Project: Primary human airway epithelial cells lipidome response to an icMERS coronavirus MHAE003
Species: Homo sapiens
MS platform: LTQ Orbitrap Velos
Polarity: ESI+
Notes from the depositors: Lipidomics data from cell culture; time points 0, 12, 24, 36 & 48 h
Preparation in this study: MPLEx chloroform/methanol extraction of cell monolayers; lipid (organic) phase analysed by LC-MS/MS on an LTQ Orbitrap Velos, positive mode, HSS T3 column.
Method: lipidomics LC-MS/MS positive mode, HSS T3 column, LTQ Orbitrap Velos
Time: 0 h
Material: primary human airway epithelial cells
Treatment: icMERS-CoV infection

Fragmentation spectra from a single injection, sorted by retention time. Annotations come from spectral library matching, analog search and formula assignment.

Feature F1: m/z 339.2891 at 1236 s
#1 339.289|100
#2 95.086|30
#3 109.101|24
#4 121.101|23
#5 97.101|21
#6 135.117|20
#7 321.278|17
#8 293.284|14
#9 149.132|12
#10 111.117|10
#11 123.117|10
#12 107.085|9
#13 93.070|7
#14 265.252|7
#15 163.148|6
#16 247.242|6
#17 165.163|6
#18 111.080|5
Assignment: The ion is C21H39O3+. Estimated probability 1.00.
Peaks:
  m/z 93.070 C7H9+
  m/z 95.086 C7H11+
  m/z 97.101 C7H13+
  m/z 107.085 C8H11+
  m/z 109.101 C8H13+
  m/z 111.080 C7H11O+
  m/z 111.117 C8H15+
  m/z 121.101 C9H13+
  m/z 123.117 C9H15+
  m/z 135.117 C10H15+
  m/z 149.132 C11H17+
  m/z 163.148 C12H19+
  m/z 165.163 C12H21+
  m/z 247.242 C18H31+ loss of C3H8O3
  m/z 265.252 C18H33O+ loss of C3H6O2
  m/z 293.284 C20H37O+ loss of CH2O2
  m/z 321.278 C21H37O2+ loss of H2O
  m/z 339.289 C21H39O3+ (precursor)

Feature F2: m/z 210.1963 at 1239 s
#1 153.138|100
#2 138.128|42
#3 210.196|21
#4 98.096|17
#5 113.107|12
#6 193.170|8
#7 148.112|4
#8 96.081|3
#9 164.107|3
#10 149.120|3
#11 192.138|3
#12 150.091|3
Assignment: Likely formula C12H23N3 ([M+H]+, ion C12H24N3+). Estimated probability 0.85.
Peaks:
  m/z 98.096 C6H12N+
  m/z 113.107 C6H13N2+ loss of C6H11N
  m/z 138.128 C9H16N+ loss of C3H8N2
  m/z 153.138 C9H17N2+ loss of C3H7N
  m/z 193.170 C12H21N2+ loss of NH3
  m/z 210.196 C12H24N3+ (precursor)

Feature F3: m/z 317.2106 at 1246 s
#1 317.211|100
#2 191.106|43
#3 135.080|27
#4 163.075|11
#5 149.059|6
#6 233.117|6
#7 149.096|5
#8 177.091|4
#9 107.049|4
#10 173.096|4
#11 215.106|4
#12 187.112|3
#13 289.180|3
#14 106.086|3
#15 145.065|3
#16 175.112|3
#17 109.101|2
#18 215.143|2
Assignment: The ion is C20H29O3+. Estimated probability 0.99.
Peaks:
  m/z 107.049 C7H7O+
  m/z 109.101 C8H13+
  m/z 135.080 C9H11O+
  m/z 145.065 C10H9O+
  m/z 149.059 C9H9O2+
  m/z 149.096 C10H13O+
  m/z 163.075 C10H11O2+
  m/z 173.096 C12H13O+
  m/z 175.112 C12H15O+
  m/z 177.091 C11H13O2+
  m/z 187.112 C13H15O+
  m/z 191.106 C12H15O2+
  m/z 215.106 C14H15O2+
  m/z 215.143 C15H19O+
  m/z 233.117 C14H17O3+ loss of C6H12
  m/z 289.180 C18H25O3+ loss of C2H4
  m/z 317.211 C20H29O3+ (precursor)

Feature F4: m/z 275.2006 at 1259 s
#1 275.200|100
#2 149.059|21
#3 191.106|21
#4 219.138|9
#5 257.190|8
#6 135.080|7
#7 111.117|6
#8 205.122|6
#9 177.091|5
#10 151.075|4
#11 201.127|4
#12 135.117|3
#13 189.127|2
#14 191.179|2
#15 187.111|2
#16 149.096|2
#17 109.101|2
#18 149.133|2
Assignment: The ion is C18H27O2+. Estimated probability 0.99.
Peaks:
  m/z 109.101 C8H13+
  m/z 111.117 C8H15+
  m/z 135.080 C9H11O+
  m/z 135.117 C10H15+
  m/z 149.059 C9H9O2+
  m/z 149.096 C10H13O+
  m/z 149.133 C11H17+
  m/z 151.075 C9H11O2+
  m/z 177.091 C11H13O2+ loss of C7H14
  m/z 187.111 C13H15O+ loss of C5H12O
  m/z 189.127 C13H17O+ loss of C5H10O
  m/z 191.106 C12H15O2+ loss of C6H12
  m/z 191.179 C14H23+ loss of C4H4O2
  m/z 201.127 C14H17O+ loss of C4H10O
  m/z 205.122 C13H17O2+ loss of C5H10
  m/z 219.138 C14H19O2+ loss of C4H8
  m/z 257.190 C18H25O+ loss of H2O
  m/z 275.200 C18H27O2+ (precursor)

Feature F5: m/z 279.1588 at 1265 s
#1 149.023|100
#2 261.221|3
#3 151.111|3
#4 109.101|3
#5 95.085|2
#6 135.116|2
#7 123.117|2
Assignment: C16H22O4, seen as [M+H]+. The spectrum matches Dibutyl phthalate, CCCCOC(=O)c1ccccc1C(=O)OCCCC (MSI level 2). Stereochemistry is not determined. Class: Benzenoids / Benzene and substituted derivatives.
Peaks:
  m/z 95.085 C7H11+
  m/z 109.101 C8H13+
  m/z 123.117 C9H15+
  m/z 135.116 C10H15+
  m/z 149.023 C8H5O3+

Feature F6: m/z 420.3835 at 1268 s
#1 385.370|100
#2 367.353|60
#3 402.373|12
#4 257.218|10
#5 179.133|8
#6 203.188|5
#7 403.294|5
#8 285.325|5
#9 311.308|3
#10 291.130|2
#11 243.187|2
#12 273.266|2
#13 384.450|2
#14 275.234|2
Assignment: The ion is C27H50NO2+. Estimated probability 0.97.
Chance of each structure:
  7% 25-Hydroxycholesterol, CC(CCCC(C)(C)O)C1CCC2C3CC=C4CC(O)CCC4(C)C3CCC12C as [M+NH4]+
  5% 7alpha-Hydroxycholesterol, CC(C)CCCC(C)C1CCC2C3C(O)C=C4CC(O)CCC4(C)C3CCC12C as [M+NH4]+
  4% CCCCC(C)CC(O)C=CC1C(O)CC2C=C(CCCCCN(CC)CC)CC21 as [M+H]+
  84% none of these
Peaks:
  m/z 385.370 C27H47N+•
  m/z 402.373 C27H48NO+ loss of H2O

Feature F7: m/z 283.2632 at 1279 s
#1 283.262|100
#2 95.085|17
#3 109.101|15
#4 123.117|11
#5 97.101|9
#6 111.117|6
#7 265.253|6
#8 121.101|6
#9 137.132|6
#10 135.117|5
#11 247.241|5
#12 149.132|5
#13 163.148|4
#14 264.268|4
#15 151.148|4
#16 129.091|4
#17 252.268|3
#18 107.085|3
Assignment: The ion is C18H35O2+. Estimated probability 1.00.
Peaks:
  m/z 95.085 C7H11+
  m/z 97.101 C7H13+
  m/z 107.085 C8H11+
  m/z 109.101 C8H13+
  m/z 111.117 C8H15+
  m/z 121.101 C9H13+
  m/z 123.117 C9H15+
  m/z 129.091 C7H13O2+
  m/z 135.117 C10H15+
  m/z 137.132 C10H17+
  m/z 149.132 C11H17+
  m/z 151.148 C11H19+
  m/z 247.241 C18H31+ loss of 2 H2O
  m/z 265.253 C18H33O+ loss of H2O
  m/z 283.262 C18H35O2+ (precursor)

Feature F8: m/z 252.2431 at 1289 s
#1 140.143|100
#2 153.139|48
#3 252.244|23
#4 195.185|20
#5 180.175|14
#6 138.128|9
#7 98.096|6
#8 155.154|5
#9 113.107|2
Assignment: Likely formula C15H29N3 ([M+H]+, ion C15H30N3+). Estimated probability 0.98.
Peaks:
  m/z 98.096 C6H12N+
  m/z 138.128 C9H16N+
  m/z 140.143 C9H18N+
  m/z 153.139 C9H17N2+ loss of C6H13N
  m/z 155.154 C9H19N2+ loss of C6H11N
  m/z 180.175 C12H22N+ loss of C3H8N2
  m/z 195.185 C12H23N2+ loss of C3H7N
  m/z 252.244 C15H30N3+ (precursor)

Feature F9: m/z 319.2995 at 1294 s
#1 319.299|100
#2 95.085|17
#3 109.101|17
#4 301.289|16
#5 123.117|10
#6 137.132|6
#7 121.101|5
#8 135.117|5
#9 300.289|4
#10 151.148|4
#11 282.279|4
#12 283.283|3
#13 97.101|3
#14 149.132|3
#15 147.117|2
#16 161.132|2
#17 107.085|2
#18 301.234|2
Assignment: The ion is C22H39O+. Estimated probability 1.00.
Peaks:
  m/z 95.085 C7H11+
  m/z 97.101 C7H13+
  m/z 107.085 C8H11+
  m/z 109.101 C8H13+
  m/z 121.101 C9H13+
  m/z 123.117 C9H15+
  m/z 135.117 C10H15+
  m/z 137.132 C10H17+
  m/z 147.117 C11H15+
  m/z 149.132 C11H17+
  m/z 151.148 C11H19+
  m/z 161.132 C12H17+
  m/z 301.289 C22H37+ loss of H2O
  m/z 319.299 C22H39O+ (precursor)

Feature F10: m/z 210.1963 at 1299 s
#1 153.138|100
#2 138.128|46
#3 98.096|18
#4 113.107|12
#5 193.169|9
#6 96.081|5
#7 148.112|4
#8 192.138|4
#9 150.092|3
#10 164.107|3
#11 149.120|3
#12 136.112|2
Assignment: Likely formula C12H23N3 ([M+H]+, ion C12H24N3+). Estimated probability 0.85.
Peaks:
  m/z 96.081 C6H10N+
  m/z 98.096 C6H12N+
  m/z 113.107 C6H13N2+ loss of C6H11N
  m/z 138.128 C9H16N+ loss of C3H8N2
  m/z 153.138 C9H17N2+ loss of C3H7N
  m/z 193.169 C12H21N2+ loss of NH3

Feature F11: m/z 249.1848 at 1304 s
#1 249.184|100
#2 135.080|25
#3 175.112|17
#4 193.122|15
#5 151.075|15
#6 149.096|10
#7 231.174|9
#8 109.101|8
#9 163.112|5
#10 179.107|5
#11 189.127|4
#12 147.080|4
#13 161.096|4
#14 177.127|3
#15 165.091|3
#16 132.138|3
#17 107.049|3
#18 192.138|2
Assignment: Likely formula C16H24O2 ([M+H]+, ion C16H25O2+). Estimated probability 0.97.
Peaks:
  m/z 107.049 C7H7O+
  m/z 109.101 C8H13+
  m/z 135.080 C9H11O+
  m/z 147.080 C10H11O+
  m/z 149.096 C10H13O+
  m/z 151.075 C9H11O2+ loss of C7H14
  m/z 161.096 C11H13O+ loss of C5H12O
  m/z 163.112 C11H15O+ loss of C5H10O
  m/z 165.091 C10H13O2+ loss of C6H12
  m/z 175.112 C12H15O+ loss of C4H10O
  m/z 177.127 C12H17O+ loss of C4H8O
  m/z 179.107 C11H15O2+ loss of C5H10
  m/z 189.127 C13H17O+ loss of C3H8O
  m/z 193.122 C12H17O2+ loss of C4H8
  m/z 231.174 C16H23O+ loss of H2O
  m/z 249.184 C16H25O2+ (precursor)

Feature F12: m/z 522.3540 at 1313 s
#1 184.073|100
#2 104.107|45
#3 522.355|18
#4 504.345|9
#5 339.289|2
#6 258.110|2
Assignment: [M+H]+ of LPC 18:1, C26H52NO7P (rule-based lipid annotation).
Peaks:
  m/z 104.107 C5H14NO+
  m/z 184.073 C5H15NO4P+
  m/z 504.345 C26H51NO6P+ loss of H2O
  m/z 522.355 C26H53NO7P+ (precursor)

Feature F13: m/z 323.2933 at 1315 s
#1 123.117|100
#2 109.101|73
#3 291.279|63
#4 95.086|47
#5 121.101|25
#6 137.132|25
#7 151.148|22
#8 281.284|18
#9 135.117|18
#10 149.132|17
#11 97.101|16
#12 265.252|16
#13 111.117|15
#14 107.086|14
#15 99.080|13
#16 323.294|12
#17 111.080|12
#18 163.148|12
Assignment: The ion is C21H39O2+. Estimated probability 1.00.
Peaks:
  m/z 95.086 C7H11+
  m/z 97.101 C7H13+
  m/z 99.080 C6H11O+
  m/z 107.086 C8H11+
  m/z 109.101 C8H13+
  m/z 111.080 C7H11O+
  m/z 111.117 C8H15+
  m/z 121.101 C9H13+
  m/z 123.117 C9H15+
  m/z 135.117 C10H15+
  m/z 137.132 C10H17+
  m/z 149.132 C11H17+
  m/z 151.148 C11H19+
  m/z 163.148 C12H19+
  m/z 265.252 C18H33O+ loss of C3H6O
  m/z 281.284 C19H37O+ loss of C2H2O
  m/z 323.294 C21H39O2+ (precursor)

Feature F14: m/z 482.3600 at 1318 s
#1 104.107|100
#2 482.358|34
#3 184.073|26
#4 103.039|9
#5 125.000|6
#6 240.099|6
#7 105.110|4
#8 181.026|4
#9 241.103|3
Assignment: C24H52NO6P, seen as [M+H]+: LPC O-16:0.
Peaks:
  m/z 104.107 C5H14NO+
  m/z 125.000 C2H6O4P+
  m/z 181.026 C5H10O5P+
  m/z 184.073 C5H15NO4P+
  m/z 240.099 C8H19NO5P+
  m/z 482.358 C24H53NO6P+ (precursor)

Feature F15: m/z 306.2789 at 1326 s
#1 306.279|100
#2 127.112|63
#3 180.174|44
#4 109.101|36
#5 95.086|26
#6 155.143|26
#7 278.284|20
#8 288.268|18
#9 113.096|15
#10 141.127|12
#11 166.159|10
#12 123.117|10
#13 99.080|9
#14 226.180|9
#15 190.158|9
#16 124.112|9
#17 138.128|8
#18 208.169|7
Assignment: The ion is C20H36NO+. Estimated probability 0.98.
Peaks:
  m/z 95.086 C7H11+
  m/z 99.080 C6H11O+
  m/z 109.101 C8H13+
  m/z 113.096 C7H13O+
  m/z 123.117 C9H15+
  m/z 124.112 C8H14N+
  m/z 127.112 C8H15O+
  m/z 138.128 C9H16N+
  m/z 141.127 C9H17O+
  m/z 155.143 C10H19O+
  m/z 166.159 C11H20N+
  m/z 180.174 C12H22N+
  m/z 190.158 C13H20N+
  m/z 208.169 C13H22NO+ loss of C7H14
  m/z 278.284 C19H36N+ loss of CO
  m/z 288.268 C20H34N+ loss of H2O
  m/z 306.279 C20H36NO+ (precursor)

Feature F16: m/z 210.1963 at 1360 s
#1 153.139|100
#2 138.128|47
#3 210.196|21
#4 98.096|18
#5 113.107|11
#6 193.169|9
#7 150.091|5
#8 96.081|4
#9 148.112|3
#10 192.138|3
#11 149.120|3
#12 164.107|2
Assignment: Likely formula C12H23N3 ([M+H]+, ion C12H24N3+). Estimated probability 0.85.
Peaks:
  m/z 98.096 C6H12N+
  m/z 113.107 C6H13N2+ loss of C6H11N
  m/z 138.128 C9H16N+ loss of C3H8N2
  m/z 153.139 C9H17N2+ loss of C3H7N
  m/z 193.169 C12H21N2+ loss of NH3
  m/z 210.196 C12H24N3+ (precursor)

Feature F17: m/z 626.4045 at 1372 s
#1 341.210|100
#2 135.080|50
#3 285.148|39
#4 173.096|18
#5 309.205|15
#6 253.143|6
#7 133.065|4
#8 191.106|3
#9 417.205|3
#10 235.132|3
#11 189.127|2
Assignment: Likely formula C37H52O7 ([M+NH4]+, ion C37H56NO7+). Likely class: Benzene and substituted derivatives. Estimated probability 0.95.
Peaks:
  m/z 133.065 C9H9O+
  m/z 135.080 C9H11O+
  m/z 173.096 C12H13O+
  m/z 253.143 C14H21O4+
  m/z 285.148 C18H21O3+
  m/z 309.205 C18H29O4+
  m/z 341.210 C22H29O3+

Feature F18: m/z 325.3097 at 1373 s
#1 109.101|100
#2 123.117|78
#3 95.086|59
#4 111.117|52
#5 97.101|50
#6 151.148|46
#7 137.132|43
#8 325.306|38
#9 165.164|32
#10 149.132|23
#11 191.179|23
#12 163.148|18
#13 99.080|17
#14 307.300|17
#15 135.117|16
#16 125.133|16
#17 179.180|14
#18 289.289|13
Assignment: Likely formula C21H40O2 ([M+H]+, ion C21H41O2+). Estimated probability 0.90.
Peaks:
  m/z 95.086 C7H11+
  m/z 97.101 C7H13+
  m/z 99.080 C6H11O+
  m/z 109.101 C8H13+
  m/z 111.117 C8H15+
  m/z 123.117 C9H15+
  m/z 125.133 C9H17+
  m/z 135.117 C10H15+
  m/z 137.132 C10H17+
  m/z 149.132 C11H17+
  m/z 151.148 C11H19+
  m/z 163.148 C12H19+
  m/z 165.164 C12H21+
  m/z 179.180 C13H23+
  m/z 289.289 C21H37+ loss of 2 H2O
  m/z 307.300 C21H39O+ loss of H2O

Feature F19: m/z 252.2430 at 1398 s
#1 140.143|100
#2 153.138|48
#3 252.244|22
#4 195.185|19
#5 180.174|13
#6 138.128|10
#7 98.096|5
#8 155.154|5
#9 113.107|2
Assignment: Likely formula C15H29N3 ([M+H]+, ion C15H30N3+). Estimated probability 0.98.
Peaks:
  m/z 98.096 C6H12N+
  m/z 138.128 C9H16N+
  m/z 140.143 C9H18N+
  m/z 153.138 C9H17N2+ loss of C6H13N
  m/z 155.154 C9H19N2+ loss of C6H11N
  m/z 180.174 C12H22N+ loss of C3H8N2
  m/z 195.185 C12H23N2+ loss of C3H7N
  m/z 252.244 C15H30N3+ (precursor)

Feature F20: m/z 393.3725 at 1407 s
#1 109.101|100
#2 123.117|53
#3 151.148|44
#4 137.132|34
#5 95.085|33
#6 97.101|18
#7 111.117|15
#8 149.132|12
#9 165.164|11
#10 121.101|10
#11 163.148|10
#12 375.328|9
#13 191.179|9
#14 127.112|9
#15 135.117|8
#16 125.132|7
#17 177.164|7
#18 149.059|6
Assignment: Best ion formula, uncertain: C26H49O2+. Estimated probability 0.56.
Peaks:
  m/z 95.085 C7H11+
  m/z 97.101 C7H13+
  m/z 109.101 C8H13+
  m/z 111.117 C8H15+
  m/z 121.101 C9H13+
  m/z 123.117 C9H15+
  m/z 125.132 C9H17+
  m/z 127.112 C8H15O+
  m/z 135.117 C10H15+
  m/z 137.132 C10H17+
  m/z 149.132 C11H17+
  m/z 151.148 C11H19+
  m/z 163.148 C12H19+
  m/z 165.164 C12H21+
  m/z 177.164 C13H21+
  m/z 191.179 C14H23+

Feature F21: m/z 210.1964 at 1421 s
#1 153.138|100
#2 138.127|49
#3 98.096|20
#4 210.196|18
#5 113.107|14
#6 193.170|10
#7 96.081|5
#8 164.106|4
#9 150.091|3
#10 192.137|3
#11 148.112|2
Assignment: Likely formula C12H23N3 ([M+H]+, ion C12H24N3+). Estimated probability 0.85.
Peaks:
  m/z 96.081 C6H10N+
  m/z 98.096 C6H12N+
  m/z 113.107 C6H13N2+ loss of C6H11N
  m/z 138.127 C9H16N+ loss of C3H8N2
  m/z 153.138 C9H17N2+ loss of C3H7N
  m/z 193.170 C12H21N2+ loss of NH3
  m/z 210.196 C12H24N3+ (precursor)

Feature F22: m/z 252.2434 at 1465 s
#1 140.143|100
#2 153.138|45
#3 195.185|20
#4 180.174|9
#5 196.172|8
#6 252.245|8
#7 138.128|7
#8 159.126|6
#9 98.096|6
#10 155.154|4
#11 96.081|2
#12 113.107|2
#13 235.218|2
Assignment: Likely formula C15H29N3 ([M+H]+, ion C15H30N3+). Estimated probability 0.97.
Peaks:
  m/z 98.096 C6H12N+
  m/z 138.128 C9H16N+
  m/z 140.143 C9H18N+
  m/z 153.138 C9H17N2+ loss of C6H13N
  m/z 180.174 C12H22N+ loss of C3H8N2
  m/z 195.185 C12H23N2+ loss of C3H7N
  m/z 252.245 C15H30N3+ (precursor)

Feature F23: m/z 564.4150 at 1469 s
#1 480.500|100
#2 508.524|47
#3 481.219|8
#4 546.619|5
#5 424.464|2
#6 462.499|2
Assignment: Unknown.

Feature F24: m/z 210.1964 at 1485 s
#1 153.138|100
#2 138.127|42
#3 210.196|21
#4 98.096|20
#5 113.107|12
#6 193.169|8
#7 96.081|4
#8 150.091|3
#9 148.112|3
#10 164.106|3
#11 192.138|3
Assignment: Likely formula C12H23N3 ([M+H]+, ion C12H24N3+). Estimated probability 0.85.
Peaks:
  m/z 98.096 C6H12N+
  m/z 113.107 C6H13N2+ loss of C6H11N
  m/z 138.127 C9H16N+ loss of C3H8N2
  m/z 153.138 C9H17N2+ loss of C3H7N
  m/z 193.169 C12H21N2+ loss of NH3
  m/z 210.196 C12H24N3+ (precursor)

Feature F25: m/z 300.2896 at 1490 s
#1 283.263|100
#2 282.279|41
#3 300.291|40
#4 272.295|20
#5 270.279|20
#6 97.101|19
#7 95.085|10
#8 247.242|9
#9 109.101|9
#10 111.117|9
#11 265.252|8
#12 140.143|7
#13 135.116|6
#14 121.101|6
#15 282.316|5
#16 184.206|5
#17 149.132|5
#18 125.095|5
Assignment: Likely formula C18H37NO2 ([M+H]+, ion C18H38NO2+). Estimated probability 0.95.
Chance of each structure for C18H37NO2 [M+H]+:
  30% Palmitoylethanolamide, CCCCCCCCCCCCCCCC(=O)NCCO
  70% none of these
Peaks:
  m/z 95.085 C7H11+
  m/z 97.101 C7H13+
  m/z 109.101 C8H13+
  m/z 111.117 C8H15+
  m/z 121.101 C9H13+
  m/z 125.095 C8H13O+
  m/z 135.116 C10H15+
  m/z 140.143 C9H18N+
  m/z 149.132 C11H17+
  m/z 184.206 C12H26N+
  m/z 247.242 C18H31+ loss of 2 H2O + NH3
  m/z 265.252 C18H33O+ loss of H2O + NH3
  m/z 270.279 C17H36NO+ loss of CH2O
  m/z 272.295 C17H38NO+ loss of CO
  m/z 282.279 C18H36NO+ loss of H2O
  m/z 283.263 C18H35O2+ loss of NH3
  m/z 300.291 C18H38NO2+ (precursor)

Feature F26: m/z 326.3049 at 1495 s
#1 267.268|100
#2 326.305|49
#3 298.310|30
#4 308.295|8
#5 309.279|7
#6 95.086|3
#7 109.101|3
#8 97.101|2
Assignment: Likely formula C20H39NO2 ([M+H]+, ion C20H40NO2+). Estimated probability 0.74.
Chance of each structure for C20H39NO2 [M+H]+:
  20% N-(2-oxoethyl)octadecanamide, CCCCCCCCCCCCCCCCCC(=O)NCC=O
  80% none of these
Peaks:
  m/z 267.268 C18H35O+ loss of C2H5NO
  m/z 298.310 C19H40NO+ loss of CO
  m/z 308.295 C20H38NO+ loss of H2O
  m/z 309.279 C20H37O2+ loss of NH3
  m/z 326.305 C20H40NO2+ (precursor)

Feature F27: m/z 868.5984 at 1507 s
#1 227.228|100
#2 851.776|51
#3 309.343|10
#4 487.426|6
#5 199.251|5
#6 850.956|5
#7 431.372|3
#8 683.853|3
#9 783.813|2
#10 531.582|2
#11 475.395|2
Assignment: Unassigned.

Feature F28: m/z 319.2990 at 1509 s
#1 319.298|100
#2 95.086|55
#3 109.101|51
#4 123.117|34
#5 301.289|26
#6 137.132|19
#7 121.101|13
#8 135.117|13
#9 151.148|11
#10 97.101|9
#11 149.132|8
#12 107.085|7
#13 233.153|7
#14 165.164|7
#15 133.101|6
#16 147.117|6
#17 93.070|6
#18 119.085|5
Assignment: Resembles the [M+H-H2O]+ spectrum of FA 18:2 (m/z 263.2369); the precursor differs by +C4H8. Ion formula C22H39O+. Suggests C4H8 more (longer chain). The link is tentative.
Peaks:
  m/z 93.070 C7H9+
  m/z 95.086 C7H11+
  m/z 97.101 C7H13+
  m/z 107.085 C8H11+
  m/z 109.101 C8H13+
  m/z 119.085 C9H11+
  m/z 121.101 C9H13+
  m/z 123.117 C9H15+
  m/z 133.101 C10H13+
  m/z 135.117 C10H15+
  m/z 137.132 C10H17+
  m/z 147.117 C11H15+
  m/z 149.132 C11H17+
  m/z 151.148 C11H19+
  m/z 165.164 C12H21+
  m/z 301.289 C22H37+ loss of H2O
  m/z 319.298 C22H39O+ (precursor)

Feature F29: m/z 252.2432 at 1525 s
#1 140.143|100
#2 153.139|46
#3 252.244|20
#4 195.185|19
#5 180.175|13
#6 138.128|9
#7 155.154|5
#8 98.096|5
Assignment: Likely formula C15H29N3 ([M+H]+, ion C15H30N3+). Estimated probability 0.98.
Peaks:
  m/z 98.096 C6H12N+
  m/z 138.128 C9H16N+
  m/z 140.143 C9H18N+
  m/z 153.139 C9H17N2+ loss of C6H13N
  m/z 155.154 C9H19N2+ loss of C6H11N
  m/z 180.175 C12H22N+ loss of C3H8N2
  m/z 195.185 C12H23N2+ loss of C3H7N
  m/z 252.244 C15H30N3+ (precursor)
